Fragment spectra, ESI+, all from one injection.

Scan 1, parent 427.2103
67.0542: 13 "C5H7+"
69.0334: 5 "C4H5O+"
69.0698: 21 "C5H9+"
79.0541: 6 "C6H7+"
81.0697: 29 "C6H9+"
93.0697: 17 "C7H9+"
95.0488: 7 "C6H7O+"
95.0853: 10 "C7H11+"
105.0696: 6 "C8H9+"
107.0489: 9 "C7H7O+"
107.0853: 11 "C8H11+"
109.1009: 32 "C8H13+"
119.0852: 7 "C9H11+"
121.0646: 6 "C8H9O+"
121.1009: 35
123.1166: 17 "C9H15+"
135.1164: 6 "C10H15+"
137.0957: 9 "C9H13O+"
145.0643: 6 "C10H9O+"
145.1009: 6 "C11H13+"
151.0388: 5 "C8H7O3+"
163.1112: 14 "C11H15O+"
173.0594: 8 "C11H9O2+"
174.0671: 14 "C11H10O2+•"
245.0802: 7 "C14H13O4+ (loss of C11H18O2)"
267.1739: 13 "C19H23O+ (loss of C6H8O5)"
273.0749: 10 "C15H13O5+ (loss of C10H18O)"
285.1841: 12 "C19H25O2+ (loss of C6H6O4)"
291.0848: 11 "C15H15O6+ (loss of C10H16)"
305.1522: 5 "C21H21O2+ (loss of C4H10O4)"
339.1945: 7 "C22H27O3+ (loss of C3H4O3)"
355.2254: 14 "C23H31O3+ (loss of C2O3)"
383.1833: 7 "C23H27O5+ (loss of C2H4O)"
409.2015: 6 "C25H29O5+ (loss of H2O)"
409.2726: 17
427.2105: 100 "C25H31O6+ precursor"
Interpretation: Tentative composition C25H31O6+. Retention 5.9 min.

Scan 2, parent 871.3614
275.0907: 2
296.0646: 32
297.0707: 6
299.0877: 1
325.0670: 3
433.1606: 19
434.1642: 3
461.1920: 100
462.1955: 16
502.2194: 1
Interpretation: No confident match or formula. Retention 5.9 min.

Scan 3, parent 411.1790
67.0542: 25 "C5H7+"
69.0698: 2
81.0334: 3
81.0697: 6 "C6H9+"
93.0696: 1
95.0489: 4 "C6H7O+"
95.0853: 4
107.0853: 2
109.1010: 100 "C8H13+"
110.1043: 5
121.1006: 1
137.0958: 18 "C9H13O+"
163.1114: 1
231.0647: 4 "C13H11O4+ (loss of C11H16O2)"
247.0956: 1
249.0736: 1
274.0836: 1
275.0908: 22 "C15H15O5+ (loss of C9H12O)"
276.0939: 2
323.1627: 2
339.1580: 8 "C21H23O4+ (loss of C3H4O2)"
340.1618: 1
341.1736: 8 "C21H25O4+ (loss of C3H2O2)"
342.1762: 1
367.1525: 1
369.1674: 2
411.1788: 42 "C24H27O6+ precursor"
Interpretation: Tentative composition C24H27O6+. Retention 5.9 min.

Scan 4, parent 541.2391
69.0698: 2
103.0612: 3
107.0845: 1
275.0904: 1
305.0983: 3 "C14H18NaO6+"
329.0628: 1
347.1088: 1
373.0884: 5 "C17H18NaO8+ (loss of C11H20O)"
421.1986: 2
435.2143: 2
439.2109: 2
465.1844: 18
466.1873: 3
471.0706: 1
477.1870: 3
484.0402: 1
497.2109: 10
498.0569: 3
498.2148: 1
499.0646: 8
500.0679: 1
509.2135: 79 "C27H34NaO8+ (loss of CH4O)"
510.2170: 12
513.0800: 3
541.2399: 100 "C28H38NaO9+ precursor"
Interpretation: Likely formula C28H38O9 ([M+Na]+, ion C28H38NaO9+). Retention 5.9 min.
Ranked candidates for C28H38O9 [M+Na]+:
- COC(=O)CC1=C(C)C2CC3(C)C(=O)OC4OC(C)C(=O)C(C(=O)OC)(C43)C2(C)CC=C1C(C)(C)OC, p=0.18
- none of these, p=0.82

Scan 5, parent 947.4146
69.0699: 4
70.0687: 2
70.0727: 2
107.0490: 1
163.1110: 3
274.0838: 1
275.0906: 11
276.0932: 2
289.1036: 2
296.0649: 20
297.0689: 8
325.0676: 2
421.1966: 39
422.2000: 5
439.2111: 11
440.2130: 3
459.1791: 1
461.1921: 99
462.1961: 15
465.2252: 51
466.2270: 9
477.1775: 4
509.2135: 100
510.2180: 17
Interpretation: No confident match or formula. Retention 6.0 min.

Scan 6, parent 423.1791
55.0544: 22 "C4H7+"
79.0540: 5 "C6H7+"
95.0490: 2
107.0489: 100 "C7H7O+"
108.0521: 4
149.0957: 30 "C10H13O+"
150.0992: 2
231.0645: 2
249.0744: 2
274.0826: 1
275.0904: 5 "C15H15O5+ (loss of C10H12O)"
351.1576: 5 "C22H23O4+ (loss of C3H4O2)"
353.1735: 2
361.1428: 1
379.1526: 1
381.1683: 1
423.1783: 27 "C25H27O6+ precursor"
Interpretation: Composition C25H27O6+; not identified further. Retention 6.1 min.

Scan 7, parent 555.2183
69.0698: 1
70.0650: 2
116.0815: 1
169.1329: 1
221.0778: 1
245.0779: 1
257.0417: 2
261.0727: 5 "C12H14NaO5+"
275.0525: 1
289.0677: 4 "C13H14NaO6+"
305.0989: 2
331.1143: 1
360.0682: 1
365.1698: 1
369.0580: 1
407.1822: 3
423.1778: 4
435.1761: 6 "C24H28NaO6+ (loss of C4H8O4)"
436.1804: 1
449.1932: 3
451.1704: 3
467.2028: 41 "C25H32NaO7+ (loss of C3H4O3)"
468.2061: 6
479.2039: 8
481.1436: 1
493.2224: 9
505.1814: 2
511.2292: 100 "C27H36NaO8+ (loss of CO2)"
512.2324: 15
523.1919: 2
537.2084: 9 "C28H34NaO9+ (loss of H2O)"
538.2151: 1
555.2177: 46 "C28H36NaO10+ precursor"
Interpretation: Likely formula C28H36O10 ([M+Na]+, ion C28H36NaO10+). Retention 6.1 min.

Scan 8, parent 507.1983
69.0699: 28 "C5H9+"
81.0697: 8 "C6H9+"
85.0647: 10 "C5H9O+"
93.0698: 11 "C7H9+"
95.0854: 11 "C7H11+"
107.0490: 14 "C7H7O+"
107.0853: 12 "C8H11+"
109.1009: 8 "C8H13+"
113.0595: 9 "C6H9O2+"
121.1009: 15
125.0958: 11 "C8H13O+"
133.1007: 7 "C10H13+"
143.1064: 9 "C8H15O2+"
145.1009: 16 "C11H13+"
147.1165: 18 "C11H15+"
159.1161: 10 "C12H15+"
163.1113: 20 "C11H15O+"
164.1146: 7
173.1320: 16 "C13H17+"
251.1788: 17 "C19H23+"
269.1894: 26 "C19H25O+"
275.0906: 12 "C15H15O5+"
287.2000: 81 "C19H27O2+"
305.2110: 7 "C19H29O3+"
329.2103: 30 "C21H29O3+ (loss of C6H3NaO5)"
347.2208: 42
419.1818: 8 "C24H28NaO5+ (loss of C3H4O3)"
429.2986: 8
431.1833: 11
431.2762: 8
435.2123: 10 "C25H32NaO5+ (loss of C2O3)"
463.2081: 94 "C26H32NaO6+ (loss of CO2)"
464.2116: 14
475.1707: 18 "C26H28NaO7+ (loss of CH4O)"
489.3184: 23
507.1962: 100 "C27H32NaO8+ precursor"
Interpretation: Likely formula C27H32O8 ([M+Na]+, ion C27H32NaO8+). Retention 6.2 min.

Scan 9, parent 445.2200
69.0334: 19 "C4H5O+"
69.0698: 68 "C5H9+"
81.0696: 19 "C6H9+"
93.0697: 51 "C7H9+"
95.0853: 25 "C7H11+"
107.0489: 32 "C7H7O+"
107.0852: 24 "C8H11+"
119.0852: 18 "C9H11+"
121.1009: 96
133.0646: 19 "C9H9O+"
135.1164: 20 "C10H15+"
161.0592: 20 "C10H9O2+"
163.1113: 47 "C11H15O+"
179.0700: 24 "C10H11O3+"
203.0699: 21 "C12H11O3+"
219.0284: 40 "C11H7O5+"
221.0437: 29 "C11H9O5+"
223.0937: 24
229.0489: 26 "C13H9O4+"
235.0590: 20 "C12H11O5+"
237.0387: 35 "C11H9O6+"
251.0531: 21
275.0908: 66 "C15H15O5+ (loss of C10H18O2)"
296.0647: 27
301.1061: 18 "C17H17O5+ (loss of C8H16O2)"
305.1529: 36
323.1634: 21 "C21H23O3+ (loss of C4H10O4)"
325.1426: 23 "C20H21O4+ (loss of C5H12O3)"
337.2156: 28 "C23H29O2+ (loss of C2H4O5)"
343.1527: 100 "C20H23O5+ (loss of C5H10O2)"
365.1733: 23 "C23H25O4+ (loss of C2H8O3)"
367.1523: 24 "C22H23O5+ (loss of C3H10O2)"
383.2222: 39 "C24H31O4+ (loss of CH2O3)"
395.1473: 36
409.2029: 43
427.2121: 54 "C25H31O6+ (loss of H2O)"
Interpretation: Composition C25H33O7+; not identified further. Retention 6.2 min.

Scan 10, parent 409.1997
69.0692: 17 "C5H9+"
79.0540: 7 "C6H7+"
81.0697: 6 "C6H9+"
93.0697: 20 "C7H9+"
95.0853: 8 "C7H11+"
107.0489: 10 "C7H7O+"
107.0853: 8 "C8H11+"
121.1010: 31
133.1010: 11 "C10H13+"
135.1165: 7 "C10H15+"
161.0958: 7 "C11H13O+"
163.1114: 8 "C11H15O+"
173.0593: 7 "C11H9O2+"
185.0595: 7 "C12H9O2+"
187.0387: 31 "C11H7O3+"
201.0543: 20 "C12H9O3+"
213.0543: 7 "C13H9O3+ (loss of C12H20O2)"
229.0491: 100 "C13H9O4+ (loss of C12H20O)"
230.0532: 10
231.0642: 6 "C13H11O4+ (loss of C12H18O)"
241.0491: 7 "C14H9O4+ (loss of C11H20O)"
245.0438: 7 "C13H9O5+ (loss of C12H20)"
245.0801: 18 "C14H13O4+ (loss of C11H16O)"
255.0646: 9 "C15H11O4+ (loss of C10H18O)"
273.0752: 65 "C15H13O5+ (loss of C10H16)"
274.0777: 7
305.1527: 7 "C21H21O2+ (loss of C4H8O3)"
319.1679: 12 "C22H23O2+ (loss of C3H6O3)"
331.1321: 12 "C22H19O3+ (loss of C3H10O2)"
347.1634: 7 "C23H23O3+ (loss of C2H6O2)"
349.1434: 10 "C22H21O4+ (loss of C3H8O)"
349.2514: 10
363.1578: 11 "C23H23O4+ (loss of C2H6O)"
367.1892: 12 "C23H27O4+ (loss of C2H2O)"
391.1941: 8
409.2027: 41 "C25H29O5+ precursor"
Interpretation: Composition C25H29O5+; not identified further. Retention 6.2 min.

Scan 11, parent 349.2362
55.0544: 3
81.0697: 4 "C6H9+"
83.0853: 21
93.0697: 4 "C7H9+"
95.0854: 5 "C7H11+"
107.0853: 5 "C8H11+"
109.1010: 12 "C8H13+"
111.0802: 5
119.0852: 4 "C9H11+"
121.1009: 10
123.1166: 7 "C9H15+"
133.1009: 5 "C10H13+"
135.1166: 4 "C10H15+"
147.1165: 4 "C11H15+"
159.1164: 10 "C12H15+ (loss of C9H18O4)"
161.1320: 5 "C12H17+ (loss of C9H16O4)"
171.1165: 3 "C13H15+ (loss of C8H18O4)"
173.1321: 8 "C13H17+ (loss of C8H16O4)"
175.1477: 8 "C13H19+ (loss of C8H14O4)"
177.1270: 6 "C12H17O+ (loss of C9H16O3)"
185.1320: 4 "C14H17+ (loss of C7H16O4)"
187.1478: 5 "C14H19+ (loss of C7H14O4)"
199.1476: 3 "C15H19+ (loss of C6H14O4)"
201.1633: 7 "C15H21+ (loss of C6H12O4)"
211.1477: 7
225.1631: 4
229.1582: 4 "C16H21O+ (loss of C5H12O3)"
231.1374: 5 "C15H19O2+ (loss of C6H14O2)"
231.2101: 3
247.1686: 3
267.2101: 9 "C20H27+ (loss of CH6O4)"
285.2206: 7 "C20H29O+ (loss of CH2O2 + H2O)"
301.2152: 8 "C20H29O2+ (loss of CH4O2)"
313.2153: 14 "C21H29O2+ (loss of 2 H2O)"
331.2258: 100 "C21H31O3+ (loss of H2O)"
332.2291: 13
Interpretation: Level 3: related to the [M+H-H2O]+ ion of aphidicolin, CC1(CO)C(O)CCC2(C)C1CCC1CC3CC12CCC3(O)CO, with +CO (+27.9949 Da). That gives C21H33O4+. The scaffold is a hypothesis. Retention 6.3 min.

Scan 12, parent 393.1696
55.0545: 5 "C4H7+"
57.0700: 4 "C4H9+"
67.0542: 6 "C5H7+"
69.0698: 100 "C5H9+"
79.0541: 8 "C6H7+"
81.0697: 5 "C6H9+"
93.0697: 17 "C7H9+"
95.0489: 6 "C6H7O+"
95.0854: 4 "C7H11+"
107.0489: 43 "C7H7O+"
107.0853: 8 "C8H11+"
121.0645: 21 "C8H9O+"
121.1009: 19
133.1010: 4 "C10H13+"
135.1165: 5 "C10H15+"
145.1008: 5 "C11H13+"
149.0230: 8 "C8H5O3+"
150.0264: 5
163.1113: 36 "C11H15O+"
189.0541: 7 "C11H9O3+"
229.0490: 6 "C13H9O4+ (loss of C11H16O)"
231.0644: 20 "C13H11O4+ (loss of C11H14O)"
255.0644: 6 "C15H11O4+ (loss of C9H14O)"
257.0805: 5 "C15H13O4+ (loss of C9H12O)"
263.1060: 4 "C18H15O2+ (loss of C6H10O3)"
271.0961: 5 "C16H15O4+ (loss of C8H10O)"
276.0618: 12
319.1674: 5 "C22H23O2+ (loss of C2H2O3)"
321.1837: 10 "C22H25O2+ (loss of C2O3)"
347.1630: 8 "C23H23O3+ (loss of CH2O2)"
351.1578: 5 "C22H23O4+ (loss of C2H2O)"
365.1736: 84 "C23H25O4+ (loss of CO)"
366.1771: 13
375.1575: 13 "C24H23O4+ (loss of H2O)"
378.1450: 10
393.1682: 63 "C24H25O5+ precursor"
Interpretation: Composition C24H25O5+; not identified further. Retention 6.4 min.

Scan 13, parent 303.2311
69.0335: 5 "C4H5O+"
71.0855: 4
81.0697: 4
83.0855: 3
91.0541: 3
93.0697: 4
95.0490: 2
95.0853: 3
105.0696: 2
107.0854: 7 "C8H11+ (loss of C12H20O2)"
109.1010: 5 "C8H13+ (loss of C12H18O2)"
113.0595: 100 "C6H9O2+ (loss of C14H22)"
119.0855: 3
123.1166: 5 "C9H15+ (loss of C11H16O2)"
133.1010: 6 "C10H13+ (loss of C10H18O2)"
135.1166: 4
159.0801: 14 "C11H11O+ (loss of C9H20O)"
159.1165: 3
161.0957: 3
161.1319: 3
163.1116: 7 "C11H15O+ (loss of C9H16O)"
173.0956: 10 "C12H13O+ (loss of C8H18O)"
179.1064: 21 "C11H15O2+ (loss of C9H16)"
181.0493: 13
187.1115: 3
189.1272: 3
193.0852: 2
215.1426: 12 "C15H19O+ (loss of C5H12O)"
229.1582: 38 "C16H21O+ (loss of C4H10O)"
230.1617: 4
243.1738: 14 "C17H23O+ (loss of C3H8O)"
248.1036: 16
267.2106: 3
285.2206: 32 "C20H29O+ (loss of H2O)"
286.2240: 3
303.2306: 16 "C20H31O2+ precursor"
Interpretation: Composition C20H31O2+; not identified further. Retention 6.6 min.

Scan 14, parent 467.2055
55.0181: 2
57.0701: 4
67.0542: 3
69.0334: 2
69.0698: 39 "C5H9+"
79.0541: 3
81.0698: 3
93.0697: 9 "C7H9+"
95.0491: 2
95.0852: 3
107.0489: 17 "C7H7O+"
107.0853: 3
109.1012: 2
121.0645: 11 "C8H9O+"
121.1010: 5
135.1167: 3
145.1007: 2
163.1114: 17 "C11H15O+"
172.0882: 2
173.0960: 3
177.1274: 3
185.0956: 4 "C13H13O+"
213.0902: 3
214.0985: 2
227.1061: 2
241.0856: 3
254.0927: 2
259.0953: 3
267.1002: 2
313.2736: 3
349.2151: 16 "C24H29O2+ (loss of C3H2O5)"
350.2188: 3
377.2097: 3
421.1998: 100 "C26H29O5+ (loss of CH2O2)"
422.2041: 15
467.2040: 56 "C27H31O7+ precursor"
Interpretation: Composition C27H31O7+; not identified further. Retention 6.6 min.

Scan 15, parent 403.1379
67.0542: 15 "C5H7+"
69.0698: 16 "C5H9+"
79.0541: 13 "C6H7+"
91.0539: 14 "C7H7+"
95.0853: 15 "C7H11+"
105.0695: 19 "C8H9+"
107.0489: 22 "C7H7O+"
107.0853: 21 "C8H11+"
109.1008: 13 "C8H13+"
119.0854: 26 "C9H11+"
147.0801: 15 "C10H11O+"
149.0957: 20 "C10H13O+"
179.0337: 13 "C9H7O4+"
191.0334: 14 "C10H7O4+"
201.1638: 17
202.1669: 17
203.1785: 15
207.0286: 14 "C10H7O5+ (loss of C11H16O3)"
209.0444: 18 "C10H9O5+ (loss of C11H14O3)"
219.0283: 65 "C11H7O5+ (loss of C10H16O3)"
221.0437: 23 "C11H9O5+ (loss of C10H14O3)"
233.0444: 19 "C12H9O5+ (loss of C9H14O3)"
237.0388: 100 "C11H9O6+ (loss of C10H14O2)"
273.0389: 30 "C14H9O6+ (loss of C7H14O2)"
273.0751: 47 "C15H13O5+ (loss of C6H10O3)"
274.0826: 21 "C15H14O5+•"
291.0849: 33 "C15H15O6+ (loss of C6H8O2)"
325.0339: 15
339.1218: 36 "C20H19O5+ (loss of CH2O2 + H2O)"
343.0436: 16
349.1061: 18 "C21H17O5+ (loss of 3 H2O)"
357.1331: 17 "C20H21O6+ (loss of CH2O2)"
367.1163: 67 "C21H19O6+ (loss of 2 H2O)"
371.0384: 13
385.1263: 38 "C21H21O7+ (loss of H2O)"
403.1371: 16 "C21H23O8+ precursor"
Interpretation: Composition C21H23O8+; not identified further. Retention 6.6 min.

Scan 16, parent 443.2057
69.0334: 7 "C4H5O+"
69.0698: 8 "C5H9+"
81.0698: 4
93.0697: 10 "C7H9+"
95.0853: 4
107.0488: 4
107.0853: 3
121.1009: 21
129.0180: 3
145.1009: 5 "C11H13+"
163.1113: 6 "C11H15O+"
167.0335: 32 "C8H7O4+"
181.0488: 3
187.0750: 5 "C12H11O2+"
193.0492: 4
195.0284: 4
205.0493: 4 "C11H9O4+"
209.0440: 38 "C10H9O5+"
215.0337: 5 "C12H7O4+"
219.0643: 4
227.0544: 26 "C10H11O6+"
237.0388: 37 "C11H9O6+"
247.0596: 7 "C13H11O5+ (loss of C12H20O2)"
261.0752: 17 "C14H13O5+ (loss of C11H18O2)"
277.0696: 4 "C14H13O6+ (loss of C11H18O)"
279.0856: 11 "C14H15O6+ (loss of C11H16O)"
283.1686: 15 "C19H23O2+ (loss of C6H8O5)"
289.0700: 6 "C15H13O6+ (loss of C10H18O)"
297.0963: 7 "C14H17O7+ (loss of C11H14)"
307.0804: 100 "C15H15O7+ (loss of C10H16)"
308.0839: 10
347.1119: 6 "C18H19O7+ (loss of C7H12)"
355.1530: 9 "C21H23O5+ (loss of C4H8O2)"
425.1951: 7 "C25H29O6+ (loss of H2O)"
425.2671: 6
443.1992: 7
Interpretation: Tentative composition C25H31O7+. Retention 6.6 min.

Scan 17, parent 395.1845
69.0698: 32 "C5H9+"
93.0697: 7 "C7H9+"
95.0853: 7 "C7H11+"
107.0490: 14 "C7H7O+"
107.0855: 4 "C8H11+"
121.0645: 6 "C8H9O+"
121.1010: 9
147.0438: 12 "C9H7O2+"
161.0592: 5 "C10H9O2+"
161.0957: 13 "C11H13O+"
163.1113: 12 "C11H15O+"
187.0385: 13 "C11H7O3+"
189.0542: 4
205.0495: 6 "C11H9O4+ (loss of C13H18O)"
205.0856: 5 "C12H13O3+ (loss of C12H14O2)"
231.0646: 20 "C13H11O4+ (loss of C11H16O)"
233.0800: 7 "C13H13O4+ (loss of C11H14O)"
247.0958: 10 "C14H15O4+ (loss of C10H12O)"
249.0751: 100 "C13H13O5+ (loss of C11H14)"
250.0784: 9
259.0954: 7 "C15H15O4+ (loss of C9H12O)"
297.1111: 7 "C18H17O4+ (loss of C6H10O)"
305.1524: 6 "C21H21O2+ (loss of C3H6O3)"
313.1061: 6 "C18H17O5+ (loss of C6H10)"
323.1622: 6
323.1999: 4
333.1475: 6 "C22H21O3+ (loss of C2H6O2)"
349.0592: 11
349.1788: 21 "C23H25O3+ (loss of CH2O2)"
350.1815: 4
351.1576: 11 "C22H23O4+ (loss of C2H4O)"
367.1893: 76 "C23H27O4+ (loss of CO)"
368.1927: 13
372.0744: 4
377.1735: 4
395.1836: 79 "C24H27O5+ precursor"
Interpretation: Tentative composition C24H27O5+. Retention 6.6 min.

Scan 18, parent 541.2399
69.0698: 2 "C5H9+"
105.0696: 2 "C8H9+"
107.0490: 1 "C7H7O+"
216.0778: 1
257.0419: 1 "C12H10NaO5+"
259.0569: 1 "C12H12NaO5+"
274.0829: 3 "C15H14O5+•"
275.0897: 2
289.0676: 8 "C13H14NaO6+"
305.0979: 1 "C14H18NaO6+"
333.0935: 15 "C15H18NaO7+"
334.0966: 1
367.0802: 3
391.1480: 2
405.1674: 2
407.1901: 2
422.1589: 2
423.1761: 13 "C23H28NaO6+ (loss of C5H10O3)"
424.1801: 2
433.1608: 2
435.1770: 2 "C24H28NaO6+ (loss of C4H10O3)"
437.1932: 3 "C24H30NaO6+ (loss of C4H8O3)"
451.2157: 1
453.1884: 2
455.2023: 2 "C24H32NaO7+ (loss of C4H6O2)"
465.1867: 19 "C25H30NaO7+ (loss of C3H8O2)"
466.1908: 3
467.2029: 19 "C25H32NaO7+ (loss of C3H6O2)"
468.2066: 3
479.2020: 2 "C26H32NaO7+ (loss of C2H6O2)"
481.2212: 5 "C28H33O7+ (loss of H5NaO2)"
497.2133: 22 "C26H34NaO8+ (loss of C2H4O)"
498.2167: 4
509.2165: 5
511.2289: 1 "C27H36NaO8+ (loss of CH2O)"
541.2399: 100 "C28H38NaO9+ precursor"
Interpretation: Likely formula C28H38O9 ([M+Na]+, ion C28H38NaO9+). Retention 6.7 min.

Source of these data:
Organism or sample type: Alternaria
Instrument: Q Exactive
Preparation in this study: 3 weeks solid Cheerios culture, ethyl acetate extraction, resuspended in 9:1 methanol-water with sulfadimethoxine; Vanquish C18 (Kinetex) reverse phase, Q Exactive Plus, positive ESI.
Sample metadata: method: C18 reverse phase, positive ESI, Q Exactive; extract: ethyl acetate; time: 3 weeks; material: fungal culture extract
Study: Chemical and Genetic Fungal Diversity
Keywords: LCMS, ALTERNARIA
Repository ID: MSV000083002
